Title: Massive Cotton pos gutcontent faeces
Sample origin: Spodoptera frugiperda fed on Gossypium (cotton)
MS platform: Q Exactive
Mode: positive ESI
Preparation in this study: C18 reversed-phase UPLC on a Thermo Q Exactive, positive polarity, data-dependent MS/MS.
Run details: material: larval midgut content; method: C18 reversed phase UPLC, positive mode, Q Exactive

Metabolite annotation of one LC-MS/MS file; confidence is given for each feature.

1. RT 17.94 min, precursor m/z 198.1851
55.055 (9) C4H7+
57.071 (9) C4H9+
69.071 (16) C5H9+
81.070 (15) C6H9+
83.086 (41) C6H11+
86.061 (7) C4H8NO+
93.070 (7) C7H9+
95.086 (12) C7H11+
97.065 (10) C6H9O+
97.102 (27) C7H13+
100.076 (12) C5H10NO+ (C7H14 lost)
107.086 (12) C8H11+ (C4H13NO lost)
111.081 (10) C7H11O+ (C5H13N lost)
114.092 (14) C6H12NO+ (C6H12 lost)
115.964 (13)
121.101 (13) C9H13+ (C3H11NO lost)
125.096 (8) C8H13O+ (C4H11N lost)
128.107 (6) C7H14NO+ (C5H10 lost)
142.123 (6) C8H16NO+ (C4H8 lost)
163.148 (61) C12H19+ (H2O + NH3 lost)
181.159 (50) C12H21O+ (NH3 lost)
198.185 (100) C12H24NO+ (precursor)
-> Ion formula C12H24NO+; adduct and structure open. Estimated probability 1.00.

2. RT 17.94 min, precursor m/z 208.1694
67.055 (11) C5H7+
81.070 (31) C6H9+
93.070 (16) C7H9+
95.086 (25) C7H11+
97.076 (7)
107.086 (30) C8H11+
110.072 (9)
111.092 (7)
112.087 (6)
121.101 (6) C9H13+ (C4H9NO lost)
124.087 (8)
131.086 (20) C10H11+ (C3H11NO lost)
147.117 (11) C11H15+ (C2H7NO lost)
149.082 (7)
149.133 (24) C11H17+ (C2H5NO lost)
150.103 (13)
163.148 (17) C12H19+ (CH3NO lost)
165.114 (11)
166.109 (11)
173.133 (100) C13H17+ (H2O + NH3 lost)
191.143 (64) C13H19O+ (NH3 lost)
208.169 (65) C13H22NO+ (precursor)
-> Ion formula C13H22NO+; adduct and structure open. Estimated probability 0.99.

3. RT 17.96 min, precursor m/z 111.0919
56.050 (1) C3H6N+ (C3H5N lost)
65.002 (1)
68.050 (4) C4H6N+ (C2H5N lost)
70.066 (20) C4H8N+ (C2H3N lost)
77.999 (1)
78.999 (6)
83.061 (1) C4H7N2+ (C2H4 lost)
88.005 (15)
94.066 (2) C6H8N+ (NH3 lost)
96.069 (1)
97.010 (2)
111.092 (100) C6H11N2+ (precursor)
-> Ion formula C6H11N2+; adduct and structure open. Estimated probability 1.00.

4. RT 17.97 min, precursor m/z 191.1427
71.061 (36)
78.985 (6)
79.055 (4) C6H7+
81.070 (7) C6H9+
91.055 (5) C7H7+
93.070 (11) C7H9+ (C6H10O lost)
95.086 (5) C7H11+ (C6H8O lost)
96.996 (11)
105.070 (4) C8H9+ (C5H10O lost)
107.086 (18) C8H11+ (C5H8O lost)
109.076 (8)
131.086 (18) C10H11+ (C3H8O lost)
145.101 (5) C11H13+ (C2H6O lost)
147.117 (10) C11H15+ (C2H4O lost)
148.087 (7)
149.082 (21)
150.103 (10)
163.148 (5) C12H19+ (CO lost)
173.074 (16)
173.133 (72) C13H17+ (H2O lost)
174.103 (6)
191.143 (100) C13H19O+ (precursor)
-> Ion formula C13H19O+; adduct and structure open. Estimated probability 0.99.

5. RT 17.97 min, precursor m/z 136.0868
54.035 (1) C3H4N+ (C4H6N2 lost)
68.050 (8) C4H6N+ (C3H4N2 lost)
83.061 (2) C4H7N2+ (C3H3N lost)
93.045 (1) C5H5N2+ (C2H5N lost)
94.041 (1) C4H4N3+ (C3H6 lost)
94.066 (1) C6H8N+ (CH2N2 lost)
95.061 (16) C5H7N2+ (C2H3N lost)
96.045 (1)
96.069 (10)
108.056 (1) C5H6N3+ (C2H4 lost)
109.076 (18) C6H9N2+ (HCN lost)
119.061 (4) C7H7N2+ (NH3 lost)
136.087 (100) C7H10N3+ (precursor)
-> Ion formula C7H10N3+; adduct and structure open. Estimated probability 1.00.

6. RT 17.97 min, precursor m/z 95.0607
54.035 (25) C3H4N+ (C2H3N lost)
67.055 (7)
68.050 (39) C4H6N+ (HCN lost)
78.034 (7) C5H4N+ (NH3 lost)
95.061 (100) C5H7N2+ (precursor)
-> Ion formula C5H7N2+; adduct and structure open. Likely class: Organonitrogen compounds. Estimated probability 1.00.

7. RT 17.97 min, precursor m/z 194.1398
56.050 (8) C3H6N+
59.061 (4) C2H7N2+
70.066 (5) C4H8N+
72.081 (5) C4H10N+
84.045 (5)
85.076 (5) C4H9N2+
97.076 (5) C5H9N2+ (C4H7N3 lost)
109.076 (5) C6H9N2+ (C3H7N3 lost)
110.072 (20) C5H8N3+ (C4H8N2 lost)
111.079 (8)
111.092 (18) C6H11N2+ (C3H5N3 lost)
112.087 (20) C5H10N3+ (C4H6N2 lost)
124.087 (5) C6H10N3+ (C3H6N2 lost)
136.087 (31) C7H10N3+ (C2H6N2 lost)
151.098 (36) C7H11N4+ (C2H5N lost)
152.093 (5) C6H10N5+ (C3H6 lost)
152.106 (6) C7H12N4+•
152.118 (5) C8H14N3+ (CH2N2 lost)
153.077 (5)
153.114 (33) C7H13N4+ (C2H3N lost)
177.114 (23)
194.140 (100) C9H16N5+ (precursor)
-> Ion formula C9H16N5+; adduct and structure open. Estimated probability 0.98.

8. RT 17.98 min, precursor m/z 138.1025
56.050 (5) C3H6N+ (C4H6N2 lost)
68.050 (2) C4H6N+ (C3H6N2 lost)
69.045 (3) C3H5N2+ (C4H7N lost)
70.066 (3) C4H8N+ (C3H4N2 lost)
72.045 (2)
80.050 (2) C5H6N+ (C2H6N2 lost)
81.045 (2) C4H5N2+ (C3H7N lost)
82.066 (3) C5H8N+ (C2H4N2 lost)
83.061 (4) C4H7N2+ (C3H5N lost)
94.066 (2) C6H8N+ (CH4N2 lost)
95.061 (6) C5H7N2+ (C2H5N lost)
96.056 (3) C4H6N3+ (C3H6 lost)
96.081 (4) C6H10N+ (CH2N2 lost)
97.077 (18) C5H9N2+ (C2H3N lost)
98.084 (2)
110.072 (2) C5H8N3+ (C2H4 lost)
111.056 (6)
111.092 (3) C6H11N2+ (HCN lost)
120.056 (4)
121.076 (13) C7H9N2+ (NH3 lost)
128.951 (2)
138.103 (100) C7H12N3+ (precursor)
-> Ion formula C7H12N3+; adduct and structure open. Estimated probability 1.00.

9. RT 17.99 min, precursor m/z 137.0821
55.085 (1)
68.050 (3) C4H6N+ (C2H3N3 lost)
69.045 (3) C3H5N2+ (C3H4N2 lost)
69.053 (2)
70.066 (2) C4H8N+ (C2HN3 lost)
81.045 (3) C4H5N2+ (C2H4N2 lost)
83.061 (2) C4H7N2+ (C2H2N2 lost)
95.061 (10) C5H7N2+ (CH2N2 lost)
96.056 (21) C4H6N3+ (C2H3N lost)
96.081 (1)
97.064 (8)
97.072 (2)
97.129 (1)
110.072 (18) C5H8N3+ (HCN lost)
110.079 (3)
120.056 (1) C6H6N3+ (NH3 lost)
120.082 (1)
137.082 (100) C6H9N4+ (precursor)
-> Ion formula C6H9N4+; adduct and structure open. Estimated probability 1.00.

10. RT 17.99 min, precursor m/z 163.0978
54.035 (18) C3H4N+
56.050 (2) C3H6N+
68.050 (3) C4H6N+ (C4H5N3 lost)
81.045 (22) C4H5N2+ (C4H6N2 lost)
82.053 (8)
83.061 (3) C4H7N2+ (C4H4N2 lost)
95.061 (11) C5H7N2+ (C3H4N2 lost)
97.077 (4) C5H9N2+ (C3H2N2 lost)
105.045 (2) C6H5N2+ (C2H6N2 lost)
107.086 (2)
109.076 (2) C6H9N2+ (C2H2N2 lost)
110.072 (3) C5H8N3+ (C3H3N lost)
120.056 (5) C6H6N3+ (C2H5N lost)
121.076 (6) C7H9N2+ (CH2N2 lost)
121.102 (2)
122.072 (51) C6H8N3+ (C2H3N lost)
123.079 (14) C6H9N3+•
136.087 (14) C7H10N3+ (HCN lost)
140.082 (4)
146.071 (6) C8H8N3+ (NH3 lost)
163.098 (100) C8H11N4+ (precursor)
-> Ion formula C8H11N4+; adduct and structure open. Estimated probability 1.00.

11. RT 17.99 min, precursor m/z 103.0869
58.066 (4) C3H8N+ (CH3NO lost)
59.061 (100) C2H7N2+ (C2H4O lost)
60.045 (20) C2H6NO+ (C2H5N lost)
61.048 (12)
62.061 (5) C2H8NO+ (C2H3N lost)
85.077 (10) C4H9N2+ (H2O lost)
86.061 (11) C4H8NO+ (NH3 lost)
86.097 (5)
103.087 (23) C4H11N2O+ (precursor)
-> Ion C4H11N2O+, likely [M+H]+ of C4H10N2O; structure open. Estimated probability 0.90.
Possible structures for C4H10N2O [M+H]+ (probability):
2,5-dimethyl-1,3,4-oxadiazolidine, CC1NNC(C)O1: 0.09
3,5-dimethyl-1,2,4-oxadiazolidine, CC1NOC(C)N1: 0.03
not listed: 0.88

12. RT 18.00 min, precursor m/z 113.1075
54.035 (20) C3H4N+ (C3H9N lost)
56.050 (5) C3H6N+ (C3H7N lost)
58.066 (7) C3H8N+ (C3H5N lost)
60.045 (13)
68.050 (5) C4H6N+ (C2H7N lost)
70.066 (18) C4H8N+ (C2H5N lost)
71.061 (17) C3H7N2+ (C3H6 lost)
72.045 (5)
72.081 (5) C4H10N+ (C2H3N lost)
81.045 (7)
83.061 (100) C4H7N2+ (C2H6 lost)
85.077 (5) C4H9N2+ (C2H4 lost)
90.001 (7)
95.061 (16)
96.081 (16) C6H10N+ (NH3 lost)
113.108 (24) C6H13N2+ (precursor)
-> Ion C6H13N2+, likely [M+H]+ of C6H12N2; structure open. Estimated probability 0.96.
